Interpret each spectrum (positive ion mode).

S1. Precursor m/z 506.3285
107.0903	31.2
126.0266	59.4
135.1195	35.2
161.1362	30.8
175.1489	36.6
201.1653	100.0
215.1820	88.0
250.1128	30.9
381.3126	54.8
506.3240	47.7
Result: Likely formula C29H51NO6S ([M+H-2H2O]+, ion C29H48NO4S+). Likely class: Steroids and steroid derivatives. tR 5.4 min.
Ranked candidates for C29H51NO6S [M+H-2H2O]+: 3alpha,7alpha-dihydroxy-5beta-cholestan-26-oyl taurine, CC(CCCC(C)C1CCC2C3C(O)CC4CC(O)CCC4(C)C3CCC12C)C(=O)NCCS(=O)(=O)O (0.48) | other (0.52)
Peak assignments: 161.1362 = C9H21S+ | 175.1489 = C13H19+ | 215.1820 = C13H27S+ | 250.1128 = C10H20NO4S+ | 381.3126 = C27H41O+ | 506.3240 = C29H48NO4S+ precursor

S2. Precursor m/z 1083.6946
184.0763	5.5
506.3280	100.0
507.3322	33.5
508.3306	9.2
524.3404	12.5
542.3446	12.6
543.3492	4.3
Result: Ion formula C58H103N2O12S2+; adduct and structure open. Likely class: Steroids and steroid derivatives. tR 5.5 min.
Ranked candidates for C29H51NO6S [2M+H]+: 3alpha,7alpha-dihydroxy-5beta-cholestan-26-oyl taurine, CC(CCCC(C)C1CCC2C3C(O)CC4CC(O)CCC4(C)C3CCC12C)C(=O)NCCS(=O)(=O)O (0.30) | other (0.70)
Peak assignments: 184.0763 = C12H10NO+

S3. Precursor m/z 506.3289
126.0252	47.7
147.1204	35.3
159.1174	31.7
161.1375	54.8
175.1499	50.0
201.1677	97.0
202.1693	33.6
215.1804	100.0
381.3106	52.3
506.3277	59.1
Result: Ion formula C29H48NO4S+; adduct and structure open. Likely class: Steroids and steroid derivatives. tR 5.4 min.
Peak assignments: 147.1204 = C8H19S+ | 159.1174 = C12H15+ | 161.1375 = C9H21S+ | 201.1677 = C12H25S+ | 381.3106 = C27H41O+ | 506.3277 = C29H48NO4S+ precursor

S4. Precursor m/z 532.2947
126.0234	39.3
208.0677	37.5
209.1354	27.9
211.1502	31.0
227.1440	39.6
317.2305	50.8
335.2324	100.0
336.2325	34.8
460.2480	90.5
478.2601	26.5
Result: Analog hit: a known compound | CC(CCC(=O)NCCS(=O)(=O)O)C1CCC2C3C(O)CC4CC(=O)CCC4(C)C3CC(O)C12C | [M+H]+ | delta +18.0106 | +H2O. That gives C26H46NO8S+. Reads as water added: a hydrated form, or a less dehydrated ion of the same compound. The formula is firmer than the structure. tR 3.5 min.
Peak assignments: 126.0234 = C2H8NO3S+ | 209.1354 = C13H21S+ | 460.2480 = C26H38NO4S+ (loss of H8O4) | 478.2601 = C26H40NO5S+ (loss of 3 H2O)

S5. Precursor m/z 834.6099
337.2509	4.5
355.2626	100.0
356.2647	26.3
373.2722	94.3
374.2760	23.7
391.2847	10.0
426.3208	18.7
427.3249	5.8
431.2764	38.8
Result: Ion formula C48H84NO10+; adduct and structure open. Likely class: Steroids and steroid derivatives. tR 5.0 min.
Peak assignments: 337.2509 = C24H33O+ | 355.2626 = C24H35O2+ | 373.2722 = C24H37O3+ | 391.2847 = C24H39O4+ | 426.3208 = C24H44NO5+

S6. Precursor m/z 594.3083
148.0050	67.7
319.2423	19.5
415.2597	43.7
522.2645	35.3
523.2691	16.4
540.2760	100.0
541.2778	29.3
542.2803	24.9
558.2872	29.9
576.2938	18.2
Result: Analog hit: a known compound | CC(CCC(O)C(C)C(=O)NCCS(=O)(=O)O)C1CCC2C3C(O)CC4CC(O)CCC4(C)C3CC(O)C12C | [M+Na]+ | delta -2.0157 | -H2. Formula C29H49NO8S, [M+Na]+. The scaffold is a hypothesis. tR 4.5 min.
Peak assignments: 576.2938 = C29H47NNaO7S+ (loss of H2O)

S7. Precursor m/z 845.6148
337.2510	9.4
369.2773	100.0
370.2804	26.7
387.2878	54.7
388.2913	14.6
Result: Ion formula C50H85O10+; adduct and structure open. Likely class: Steroids and steroid derivatives. tR 5.6 min.
Ranked candidates for C25H42O5 [2M+H]+: Cholic Acid, Methyl Ester, COC(=O)CCC(C)C1CCC2C3C(O)CC4CC(O)CCC4(C)C3CC(O)C12C (0.30) | COC(=O)CCC(C)C1CC(O)C2C3C(O)CC4CC(O)CCC4(C)C3CCC12C (0.04) | COC(=O)CCC(C)C1CCC2C3CCC4(O)CC(O)CCC4(C)C3CC(O)C12C (0.03) | other (0.63)
Peak assignments: 337.2510 = C24H33O+ | 369.2773 = C25H37O2+ | 387.2878 = C25H39O3+

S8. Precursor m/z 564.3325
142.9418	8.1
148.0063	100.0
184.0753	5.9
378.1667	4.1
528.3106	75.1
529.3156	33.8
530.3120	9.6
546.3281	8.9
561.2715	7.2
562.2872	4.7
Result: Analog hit: Taurodeoxycholic acid | CC(CCC(=O)NCCS(=O)(=O)O)C1CCC2C3CCC4CC(O)CCC4(C)C3CC(O)C12C | [M+Na]+ | delta +42.0470 | +C3H6. That gives C29H51NO6S ([M+Na]+). Treat the relationship as a lead only. tR 5.4 min.
Peak assignments: 148.0063 = C4H6NO3S+ | 378.1667 = C18H29NNaO4S+

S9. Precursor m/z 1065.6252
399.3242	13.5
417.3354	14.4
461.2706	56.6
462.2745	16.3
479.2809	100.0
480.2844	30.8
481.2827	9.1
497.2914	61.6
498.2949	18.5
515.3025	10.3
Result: Ion formula C54H97O16S2+; adduct and structure open. tR 4.4 min.
Ranked candidates for C27H48O8S [2M+H]+: CC(CCCC(C)C1CCC2C3C(O)CC4CC(O)C(O)CC4(C)C3CC(O)C12C)COS(=O)(=O)O (in silico) (0.07) | CC(CCCC(C)C1CC(O)C2C3CC(O)C4(O)CC(O)CCC4(C)C3CCC12C)COS(=O)(=O)O (0.04) | other (0.89)

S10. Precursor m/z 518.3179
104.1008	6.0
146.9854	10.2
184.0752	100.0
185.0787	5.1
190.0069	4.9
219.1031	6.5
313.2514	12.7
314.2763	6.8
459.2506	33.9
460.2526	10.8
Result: Ion formula C24H50NNaO7P+; adduct and structure open. tR 7.5 min.
Peak assignments: 146.9854 = C4H4O4P+ | 219.1031 = C13H15O3+ | 313.2514 = C22H33O+ | 459.2506 = C21H41NaO7P+ (loss of C3H9N)

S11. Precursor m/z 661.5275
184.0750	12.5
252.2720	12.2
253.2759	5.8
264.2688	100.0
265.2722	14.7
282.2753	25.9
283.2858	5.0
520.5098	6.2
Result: Ion formula C36H74N2O6P+; adduct and structure open. tR 8.3 min.
Peak assignments: 264.2688 = C18H34N+ | 282.2753 = C18H36NO+ | 520.5098 = C34H66NO2+

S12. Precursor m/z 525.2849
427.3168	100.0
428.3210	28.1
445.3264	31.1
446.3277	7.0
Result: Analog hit: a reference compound | CC(CCC(CCO)OS(=O)(=O)O)C1CCC2C3C(O)CC4CC(O)CCC4(C)C3CC(O)C12C | [M+Na]+ | delta -15.9949 | -O. That gives C26H46O7S ([M+Na]+). Most simply one oxygen fewer (a deoxy form), position undetermined. The formula is firmer than the structure. tR 5.1 min.
Peak assignments: 427.3168 = C26H44NaO3+ (loss of H2O4S) | 445.3264 = C26H46NaO4+ (loss of SO3)

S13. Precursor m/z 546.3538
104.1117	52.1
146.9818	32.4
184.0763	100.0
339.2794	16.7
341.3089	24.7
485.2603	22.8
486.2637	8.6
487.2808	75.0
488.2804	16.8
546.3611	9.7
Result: Ion formula C26H54NNaO7P+; adduct and structure open. Likely class: Glycerophospholipids. tR 6.7 min.
Peak assignments: 146.9818 = C2H5NaO4P+ | 184.0763 = C12H10NO+ | 487.2808 = C23H45NaO7P+ (loss of C3H9N)

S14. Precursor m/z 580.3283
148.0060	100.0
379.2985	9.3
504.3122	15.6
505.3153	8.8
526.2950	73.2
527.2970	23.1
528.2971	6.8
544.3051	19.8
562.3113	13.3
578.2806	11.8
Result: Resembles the [M+Na]+ spectrum of (((3a,7a,14a)-3,7,14-trihydroxy-24-oxocholan-24-yl)amino)ethanesulfonic acid (CC(CCC(=O)NCCS(=O)(=O)O)C1CCC2(O)C3C(O)CC4CC(O)CCC4(C)C3CCC12C, m/z 538.2809); the precursor differs by +C3H6. That gives C29H51NO7S ([M+Na]+). The link is tentative. tR 4.8 min.
Peak assignments: 148.0060 = C4H6NO3S+ | 562.3113 = C29H49NNaO6S+ (loss of H2O)

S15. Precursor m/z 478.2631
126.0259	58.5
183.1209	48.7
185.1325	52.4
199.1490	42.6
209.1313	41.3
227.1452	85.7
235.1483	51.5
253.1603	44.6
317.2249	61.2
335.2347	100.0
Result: Best ion formula, uncertain: C26H40NO5S+. This ion alone may not settle the call. tR 4.1 min.
Peak assignments: 183.1209 = C11H19S+ | 185.1325 = C14H17+ | 209.1313 = C16H17+ | 235.1483 = C18H19+ | 317.2249 = C24H29+ | 335.2347 = C24H31O+

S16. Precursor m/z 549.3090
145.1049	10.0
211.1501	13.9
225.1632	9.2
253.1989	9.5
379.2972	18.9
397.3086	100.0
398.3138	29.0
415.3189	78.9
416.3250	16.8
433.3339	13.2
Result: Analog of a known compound (CC(CCCC(C)(O)COS(=O)(=O)O)C1CCC2C3C(O)CC4CC(O)CCC4(C)C3CC(O)C12C); mass difference +15.9949, +O. Ion C27H49O9S+, neutral C27H48O9S. The scaffold is a hypothesis. tR 4.0 min.
Peak assignments: 145.1049 = C8H17S+ | 253.1989 = C16H29S+ | 397.3086 = C24H45O2S+ | 415.3189 = C24H47O3S+ | 433.3339 = C24H49O4S+

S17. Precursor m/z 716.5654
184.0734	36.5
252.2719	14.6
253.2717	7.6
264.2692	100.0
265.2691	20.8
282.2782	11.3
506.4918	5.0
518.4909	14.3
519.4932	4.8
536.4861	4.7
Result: [M+H]+ of C40H77NO9. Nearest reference: HexCer 34:1;O3; the fit is partial. Only the total of carbons and double bonds is known. Compound class: hexosylceramide. tR 8.5 min.
Peak assignments: 264.2692 = C18H34N+ | 282.2782 = C18H36NO+ | 506.4918 = C33H64NO2+ | 518.4909 = C34H64NO2+ | 536.4861 = C37H62NO+

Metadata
Source given for the study: animalia
Acquired on: maXis
Preparation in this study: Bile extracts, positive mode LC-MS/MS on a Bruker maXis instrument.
Material: bile
Method: positive mode LC-MS/MS, maXis
Dataset: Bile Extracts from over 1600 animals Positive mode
Tags: Bile Acids, Animals, Bile Salts
Repository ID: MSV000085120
